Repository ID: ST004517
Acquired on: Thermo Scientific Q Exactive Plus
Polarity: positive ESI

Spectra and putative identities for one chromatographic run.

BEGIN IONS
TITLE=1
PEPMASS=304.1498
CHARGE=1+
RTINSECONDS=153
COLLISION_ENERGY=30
72.081 100 C4H10N+
84.045 34 C4H6NO+
86.097 80 C5H12N+
88.040 7 C3H6NO2+
102.055 7 C4H8NO2+
118.086 76 C5H12NO2+
129.102 16 C6H13N2O+
141.066 7 C6H9N2O2+
143.118 72 C7H15N2O+
169.061 14 C7H9N2O3+
171.113 28 C8H15N2O2+
175.108 23 C7H15N2O3+
201.123 16 C9H17N2O3+
201.141 6
226.894 10
240.135 26 C11H18N3O3+ (CH2O2 + H2O lost)
268.129 6 C12H18N3O4+ (2 H2O lost)
286.141 21 C12H20N3O5+ (H2O lost)
END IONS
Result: Likely formula C12H21N3O6 ([M+H]+, ion C12H22N3O6+).
Possible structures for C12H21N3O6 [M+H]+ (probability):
- 25% Gly-Ile-Asp, CCC(C)C(NC(=O)CN)C(=O)NC(CC(=O)O)C(=O)O
- 8% Gly-Leu-Asp, CC(C)CC(NC(=O)CN)C(=O)NC(CC(=O)O)C(=O)O
- 67% not listed

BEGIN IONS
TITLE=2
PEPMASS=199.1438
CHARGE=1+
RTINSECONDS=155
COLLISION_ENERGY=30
100.076 100 C5H10NO+ (C5H9NO lost)
END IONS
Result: Ion formula C10H19N2O2+; adduct and structure open.

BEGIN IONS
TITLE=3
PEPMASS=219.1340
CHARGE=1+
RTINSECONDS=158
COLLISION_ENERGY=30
60.045 100 C2H6NO+
86.097 82 C5H12N+
87.055 6 C3H7N2O+
90.055 4
128.107 7 C7H14NO+ (C2H5NO3 lost)
132.102 88 C6H14NO2+ (C3H5NO2 lost)
173.129 78 C8H17N2O2+ (CH2O2 lost)
201.123 8 C9H17N2O3+ (H2O lost)
219.134 20 C9H19N2O4+ (precursor)
END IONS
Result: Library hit: Serylleucine; C9H18N2O4; [M+H]+; CC(C)CC(NC(=O)C(N)CO)C(=O)O. No standard was run, so an isomer is possible. Class: Carboxylic acids and derivatives.

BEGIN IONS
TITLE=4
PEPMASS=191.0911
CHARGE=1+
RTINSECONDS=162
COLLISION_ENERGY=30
74.061 4
85.028 5 C4H5O2+
87.044 100 C4H7O2+
89.060 10 C4H9O2+
99.044 5 C5H7O2+ (C3H8O3 lost)
103.039 41 C4H7O3+ (C4H8O2 lost)
116.966 11
139.982 14
146.060 9
167.977 21
191.091 7 C8H15O5+ (precursor)
END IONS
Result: Ion formula C8H15O5+; adduct and structure open.

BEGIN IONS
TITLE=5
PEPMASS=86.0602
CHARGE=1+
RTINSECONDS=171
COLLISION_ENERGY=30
56.050 1 C3H6N+ (CH2O lost)
57.058 2
58.066 2 C3H8N+ (CO lost)
68.050 1 C4H6N+ (H2O lost)
69.034 8 C4H5O+ (NH3 lost)
69.070 8
86.060 100 C4H8NO+ (precursor)
END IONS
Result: Likely formula C4H7NO ([M+H]+, ion C4H8NO+).
Possible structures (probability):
- 12% 2-Pyrrolidinone, OC1=NCCC1 as [M+H]+
- 4% gamma-Aminobutyric acid, NCCCC(=O)O as [M+H-H2O]+
- 84% not listed

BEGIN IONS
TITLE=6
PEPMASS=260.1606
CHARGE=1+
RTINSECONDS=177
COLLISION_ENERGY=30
69.070 5
83.061 25 C4H7N2+
84.045 62 C4H6NO+
86.097 80 C5H12N+
101.071 7 C4H9N2O+
102.055 6 C4H8NO2+
129.066 22 C5H9N2O2+
132.102 36 C6H14NO2+
196.144 10
197.128 100 C10H17N2O2+ (CH5NO2 lost)
225.123 7
242.150 54 C11H20N3O3+ (H2O lost)
243.134 56 C11H19N2O4+ (NH3 lost)
243.156 6
260.162 5 C11H22N3O4+ (precursor)
END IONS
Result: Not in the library, but it fragments like gamma-Glutamylleucine (CC(C)CC(NC(=O)CCC(N)C(=O)O)C(=O)O) offset by -0.9840 = +HN -O. Formula C11H21N3O4, [M+H]+. The scaffold is a hypothesis.

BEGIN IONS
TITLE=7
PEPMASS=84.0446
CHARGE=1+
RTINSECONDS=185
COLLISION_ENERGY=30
55.055 3
56.050 48 C3H6N+ (CO lost)
57.054 2
67.055 3
84.045 100 C4H6NO+ (precursor)
END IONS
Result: Ion formula C4H6NO+; adduct and structure open. Possibly formed in the source.

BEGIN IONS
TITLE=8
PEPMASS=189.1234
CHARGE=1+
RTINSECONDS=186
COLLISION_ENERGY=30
69.070 4 C5H9+
75.056 18 C2H7N2O+
86.097 100 C5H12N+
132.102 50 C6H14NO2+ (C2H3NO lost)
143.118 63 C7H15N2O+ (CH2O2 lost)
END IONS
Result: Likely formula C8H16N2O3 ([M+H]+, ion C8H17N2O3+). Likely class: Carboxylic acids and derivatives.
Possible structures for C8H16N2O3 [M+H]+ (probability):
- 16% Gly-Ile, CCC(C)C(NC(=O)CN)C(=O)O
- 12% Gly-Leu, CC(C)CC(NC(=O)CN)C(=O)O
- 72% not listed

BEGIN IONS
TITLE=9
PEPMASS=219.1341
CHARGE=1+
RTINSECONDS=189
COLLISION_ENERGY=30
60.045 100 C2H6NO+
86.097 62 C5H12N+
87.055 5 C3H7N2O+
90.055 28 C3H8NO2+
116.034 4
132.102 77 C6H14NO2+ (C3H5NO2 lost)
173.128 40 C8H17N2O2+ (CH2O2 lost)
184.096 5 C9H14NO3+ (H2O + NH3 lost)
201.123 7 C9H17N2O3+ (H2O lost)
202.107 9 C9H16NO4+ (NH3 lost)
219.134 17 C9H19N2O4+ (precursor)
END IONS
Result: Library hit: Serylleucine; C9H18N2O4; [M+H]+; CC(C)CC(NC(=O)C(N)CO)C(=O)O. No standard was run, so an isomer is possible. Belongs to Organic acids and derivatives / Carboxylic acids and derivatives.

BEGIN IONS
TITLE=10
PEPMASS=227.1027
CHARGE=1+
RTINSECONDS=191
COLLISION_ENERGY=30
69.071 4
70.066 50 C4H8N+ pyrrolinium (proline/pyrrolidine immonium)
84.045 61 C4H6NO+
86.096 6 C5H12N+
114.092 4 C6H12NO+
116.071 100 C5H10NO2+
181.097 22 C9H13N2O2+ (CH2O2 lost)
182.101 4
209.092 25 C10H13N2O3+ (H2O lost)
227.103 26 C10H15N2O4+ (precursor)
END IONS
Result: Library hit: PyroGlu-Pro; C10H14N2O4; [M+H]+; N1(C(=O)C2CCC(=O)N2)CCCC1C(=O)O.

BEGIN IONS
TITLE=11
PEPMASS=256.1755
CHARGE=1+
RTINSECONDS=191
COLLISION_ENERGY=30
57.070 12 C4H9+
89.060 100 C4H9O2+
133.086 55 C6H13O3+
177.113 13
234.048 11
239.148 63 C10H23O6+ (NH3 lost)
END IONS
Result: Best structure, with high confidence: pentaethylene glycol, OCCOCCOCCOCCOCCO (C10H22O6, [M+NH4]+). Likely class: Organooxygen compounds.
Possible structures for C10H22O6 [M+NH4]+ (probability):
- 90% pentaethylene glycol, OCCOCCOCCOCCOCCO
- 10% not listed

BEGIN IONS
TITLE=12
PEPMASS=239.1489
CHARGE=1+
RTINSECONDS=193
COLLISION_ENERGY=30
89.060 100 C4H9O2+
107.070 5 C4H11O3+
133.086 37 C6H13O3+
195.123 31 C8H19O5+ (C2H4O lost)
239.149 6 C10H23O6+ (precursor)
END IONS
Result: Ion formula C10H23O6+; adduct and structure open. Likely class: Organooxygen compounds.
